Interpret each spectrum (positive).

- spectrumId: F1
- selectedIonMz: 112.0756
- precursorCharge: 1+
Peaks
67.0546/11 [C5H7+ (CH3NO lost)]
68.0498/34 [C4H6N+ (C2H4O lost)]
69.0450/56
70.0290/265 [C3H4NO+ (C3H6 lost)]
70.0402/89
70.0654/232 [C4H8N+ (C2H2O lost)]
71.0323/24
71.0495/32 [C4H7O+ (C2H3N lost)]
83.0604/136
84.0445/64 [C4H6NO+ (C2H4 lost)]
84.0557/30
89.0020/20
94.0652/20 [C6H8N+ (H2O lost)]
112.0757/999 [C6H10NO+ (precursor)]
Annotation: Likely formula C6H9NO ([M+H]+, ion C6H10NO+). Estimated probability 0.96. Observed at 705 s.
Candidates for C6H9NO [M+H]+, with the chance of each: N-Vinyl-2-pyrrolidone, C=CN1CCCC1=O, p=0.08; 2-methyl-3,5-dihydro-2H-pyridin-4-one, CC1CC(=O)CC=N1, p=0.05; Cc1nc(C)c(C)o1, p=0.04; 4-[(E)-prop-1-enyl]azetidin-2-one, CC=CC1CC(=O)N1, p=0.03; none of these, p=0.80

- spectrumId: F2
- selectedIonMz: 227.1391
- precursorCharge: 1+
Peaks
86.0599/48 [C4H8NO+ (C7H11NO2 lost)]
90.9767/164
97.0282/163 [C5H5O2+ (C6H14N2O lost)]
114.0551/60 [C5H8NO2+ (C6H11NO lost)]
129.0659/53 [C5H9N2O2+ (C6H10O lost)]
157.0607/999 [C6H9N2O3+ (C5H10 lost)]
Annotation: Likely formula C11H18N2O3 ([M+H]+, ion C11H19N2O3+). Estimated probability 1.00. Observed at 85 s.
Candidates for C11H18N2O3 [M+H]+, with the chance of each: pentobarbital, CCCC(C)C1(CC)C(=O)NC(=O)NC1=O, p=0.30; 5-ethyl-5-pentan-3-yl-1,3-diazinane-2,4,6-trione, CCC(CC)C1(CC)C(=O)NC(=O)NC1=O, p=0.07; Amobarbital, CCC1(CCC(C)C)C(=O)N=C(O)NC1=O, p=0.04; 5-ethyl-5-(2-methylbutan-2-yl)-1,3-diazinane-2,4,6-trione, CCC(C)(C)C1(CC)C(=O)NC(=O)NC1=O, p=0.03; none of these, p=0.56

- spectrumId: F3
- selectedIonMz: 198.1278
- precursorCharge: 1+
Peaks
74.0968/195
75.9451/46
91.0542/999 [C7H7+ (C7H9N lost)]
100.0758/72
115.9637/187
116.8795/51
133.9751/50
146.0535/42
185.7755/46
198.1273/83 [C14H16N+ (precursor)]
Annotation: Composition C14H16N+; not identified further. Estimated probability 1.00. Observed at 186 s.

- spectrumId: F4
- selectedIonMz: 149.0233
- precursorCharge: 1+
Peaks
65.0389/50 [C5H5+ (C3O3 lost)]
121.0284/246 [C7H5O2+ (CO lost)]
149.0233/999 [C8H5O3+ (precursor)]
Annotation: Composition C8H5O3+; not identified further. Estimated probability 0.99. Observed at 298 s.

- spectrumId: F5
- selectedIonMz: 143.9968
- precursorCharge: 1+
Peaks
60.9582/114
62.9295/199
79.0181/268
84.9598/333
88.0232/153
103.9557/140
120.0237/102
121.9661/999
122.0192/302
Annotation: No annotation. Observed at 366 s.

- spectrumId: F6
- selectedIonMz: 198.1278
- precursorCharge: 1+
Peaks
74.0967/192
74.9311/42
91.0543/999 [C7H7+ (C7H9N lost)]
198.1281/131 [C14H16N+ (precursor)]
Annotation: Composition C14H16N+; not identified further. Estimated probability 1.00. Observed at 165 s.

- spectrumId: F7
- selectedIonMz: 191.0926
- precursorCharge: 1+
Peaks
66.0341/36 [C4H4N+ (C5H7N3O lost)]
84.0444/43 [C4H6NO+ (C5H5N3 lost)]
107.0603/137 [C6H7N2+ (C3H4N2O lost)]
108.0556/81 [C5H6N3+ (C4H5NO lost)]
109.0397/56 [C5H5N2O+ (C4H6N2 lost)]
125.0709/112 [C6H9N2O+ (C3H2N2 lost)]
148.0865/72 [C8H10N3+ (HNCO lost)]
148.1118/37
149.0708/46 [C8H9N2O+ (CH2N2 lost)]
149.0819/56 [C7H9N4+ (C2H2O lost)]
150.0660/92 [C7H8N3O+ (C2H3N lost)]
173.0817/54 [C9H9N4+ (H2O lost)]
174.0658/31 [C9H8N3O+ (NH3 lost)]
191.0925/999 [C9H11N4O+ (precursor)]
Annotation: Composition C9H11N4O+; not identified further. Estimated probability 1.00. Observed at 704 s.

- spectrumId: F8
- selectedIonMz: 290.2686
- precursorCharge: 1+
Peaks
56.0498/34 [C3H6N+]
57.0703/40 [C4H9+]
58.0655/22 [C3H8N+]
74.0602/71 [C3H8NO+]
88.0756/116 [C4H10NO+]
111.8810/20
118.0863/35 [C5H12NO2+ (C11H24O lost)]
122.0809/91 [C4H12NO3+ (C12H24 lost)]
242.2476/389 [C15H32NO+ (CH4O2 lost)]
290.2686/999 [C16H36NO3+ (precursor)]
Annotation: Composition C16H36NO3+; not identified further. Estimated probability 0.99. Observed at 308 s.

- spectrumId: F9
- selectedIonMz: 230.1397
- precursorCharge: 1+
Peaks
148.0867/247 [C8H10N3+ (C4H6N2 lost)]
172.0867/11 [C10H10N3+ (C2H6N2 lost)]
188.1187/12 [C11H14N3+ (CH2N2 lost)]
189.1138/40 [C10H13N4+ (C2H3N lost)]
230.1403/999 [C12H16N5+ (precursor)]
Annotation: Composition C12H16N5+; not identified further. Estimated probability 1.00. Observed at 704 s.

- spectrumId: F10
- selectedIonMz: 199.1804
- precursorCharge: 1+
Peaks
74.0966/999 [C4H12N+ (C7H11NO lost)]
76.9332/60
77.9938/47
100.0758/235 [C5H10NO+ (C6H13N lost)]
117.9594/273
158.1539/80 [C9H20NO+ (C2H3N lost)]
183.1173/61
199.1812/280 [C11H23N2O+ (precursor)]
Annotation: Likely formula C11H22N2O ([M+H]+, ion C11H23N2O+). Estimated probability 0.98. Observed at 568 s.
Candidates for C11H22N2O [M+H]+, with the chance of each: 3-cyclohexyl-1,1-diethylurea, CCN(CC)C(=O)NC1CCCCC1, p=0.35; none of these, p=0.65

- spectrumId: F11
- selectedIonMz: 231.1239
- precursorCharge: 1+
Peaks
107.0605/66 [C6H7N2+ (C6H8N2O lost)]
124.0867/70 [C6H10N3+ (C6H5NO lost)]
148.0869/449 [C8H10N3+ (C4H5NO lost)]
149.0708/145 [C8H9N2O+ (C4H6N2 lost)]
149.0823/241 [C7H9N4+ (C5H6O lost)]
150.0659/67 [C7H8N3O+ (C5H7N lost)]
172.0862/75 [C10H10N3+ (C2H5NO lost)]
173.0819/51 [C9H9N4+ (C3H6O lost)]
188.1174/42 [C11H14N3+ (HNCO lost)]
189.1137/250 [C10H13N4+ (C2H2O lost)]
190.0952/91
190.1097/67 [C11H14N2O+•]
190.1335/43
231.1250/999 [C12H15N4O+ (precursor)]
Annotation: Composition C12H15N4O+; not identified further. Estimated probability 0.99. Observed at 707 s.

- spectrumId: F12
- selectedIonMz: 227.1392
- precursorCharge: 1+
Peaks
90.9764/84
97.0283/146 [C5H5O2+ (C6H14N2O lost)]
129.0657/153 [C5H9N2O2+ (C6H10O lost)]
157.0609/999 [C6H9N2O3+ (C5H10 lost)]
224.2735/41
Annotation: Likely formula C11H18N2O3 ([M+H]+, ion C11H19N2O3+). Likely class: Azolidines. Estimated probability 0.99. Observed at 40 s.
Candidates for C11H18N2O3 [M+H]+, with the chance of each: pentobarbital, CCCC(C)C1(CC)C(=O)NC(=O)NC1=O, p=0.30; 5-ethyl-5-pentan-3-yl-1,3-diazinane-2,4,6-trione, CCC(CC)C1(CC)C(=O)NC(=O)NC1=O, p=0.07; Amobarbital, CCC1(CCC(C)C)C(=O)N=C(O)NC1=O, p=0.04; 5-ethyl-5-(2-methylbutan-2-yl)-1,3-diazinane-2,4,6-trione, CCC(C)(C)C1(CC)C(=O)NC(=O)NC1=O, p=0.03; none of these, p=0.56

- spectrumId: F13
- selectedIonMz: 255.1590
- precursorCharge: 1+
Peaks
57.0703/77 [C4H9+ (C10H14O4 lost)]
84.9599/93
95.0854/65 [C7H11+ (C7H12O4 lost)]
109.1010/193 [C8H13+ (C6H10O4 lost)]
139.0750/116 [C8H11O2+ (C6H12O2 lost)]
149.1337/90
151.1483/84 [C11H19+ (C3H4O4 lost)]
158.9278/84
176.9382/56
195.1379/999 [C12H19O2+ (C2H4O2 lost)]
204.9344/72
232.9280/183
250.9382/98
255.1597/62 [C14H23O4+ (precursor)]
Annotation: Likely formula C14H22O4 ([M+H]+, ion C14H23O4+). Estimated probability 0.90. Observed at 286 s.

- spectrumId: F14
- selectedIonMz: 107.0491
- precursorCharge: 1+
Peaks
53.0389/35 [C4H5+ (C3H2O lost)]
79.0544/72 [C6H7+ (CO lost)]
88.9615/14
98.0152/13
107.0491/999 [C7H7O+ (precursor)]
Annotation: Composition C7H7O+; not identified further. Estimated probability 1.00. Observed at 654 s.

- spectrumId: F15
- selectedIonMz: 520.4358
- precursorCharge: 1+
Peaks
57.0703/164 [C4H9+]
85.1012/52 [C6H13+]
149.0598/130 [C9H9O2+]
177.0545/999 [C10H9O3+]
213.0749/58
233.1182/115 [C14H17O3+]
Annotation: Likely formula C32H54O4 ([M+NH4]+, ion C32H58NO4+). Estimated probability 0.96. Observed at 602 s.

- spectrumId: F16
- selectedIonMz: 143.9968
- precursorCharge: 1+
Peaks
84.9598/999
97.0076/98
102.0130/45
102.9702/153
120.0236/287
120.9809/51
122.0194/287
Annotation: Not annotated. Observed at 110 s.

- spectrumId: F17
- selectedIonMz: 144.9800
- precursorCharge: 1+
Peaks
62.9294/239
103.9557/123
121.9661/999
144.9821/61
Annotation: No confident match or formula. Observed at 614 s.

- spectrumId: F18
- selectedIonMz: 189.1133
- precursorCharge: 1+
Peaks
73.0285/10
107.0603/82 [C6H7N2+ (C4H6N2 lost)]
108.0557/27 [C5H6N3+ (C5H7N lost)]
147.0917/29 [C9H11N2+ (CH2N2 lost)]
148.0868/210 [C8H10N3+ (C2H3N lost)]
149.0708/36
149.0823/47 [C7H9N4+ (C3H4 lost)]
149.1065/11 [C9H13N2+ (CN2 lost)]
162.1029/26 [C9H12N3+ (HCN lost)]
172.0868/250 [C10H10N3+ (NH3 lost)]
173.0815/56 [C9H9N4+ (CH4 lost)]
189.1138/999 [C10H13N4+ (precursor)]
Annotation: Composition C10H13N4+; not identified further. Estimated probability 1.00. Observed at 708 s.

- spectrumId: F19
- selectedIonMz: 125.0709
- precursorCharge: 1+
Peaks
83.0604/42 [C4H7N2+ (C2H2O lost)]
84.0445/394 [C4H6NO+ (C2H3N lost)]
84.0555/75
107.0603/21 [C6H7N2+ (H2O lost)]
125.0710/999 [C6H9N2O+ (precursor)]
Annotation: Composition C6H9N2O+; not identified further. Estimated probability 1.00. Observed at 706 s.

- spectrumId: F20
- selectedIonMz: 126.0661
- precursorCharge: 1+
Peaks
57.9352/50
59.0608/17 [C2H7N2+ (C3HNO lost)]
83.0605/20 [C4H7N2+ (HNCO lost)]
84.0445/226 [C4H6NO+ (CH2N2 lost)]
84.0557/97 [C3H6N3+ (C2H2O lost)]
84.9457/40
85.0399/12 [C3H5N2O+ (C2H3N lost)]
97.0759/12
102.9563/50
107.0608/9
116.9718/72
126.0662/999 [C5H8N3O+ (precursor)]
Annotation: Likely formula C5H7N3O ([M+H]+, ion C5H8N3O+). Estimated probability 0.98. Observed at 557 s.
Candidates for C5H7N3O [M+H]+, with the chance of each: 2-amino-4-hydroxy-6-methylpyrimidine, Cc1cc(O)nc(N)n1, p=0.48; none of these, p=0.52

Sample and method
Instrument: Q Exactive
Run type: blank
Method: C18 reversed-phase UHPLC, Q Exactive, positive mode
Study: SEED - Rat Cecum
Accession: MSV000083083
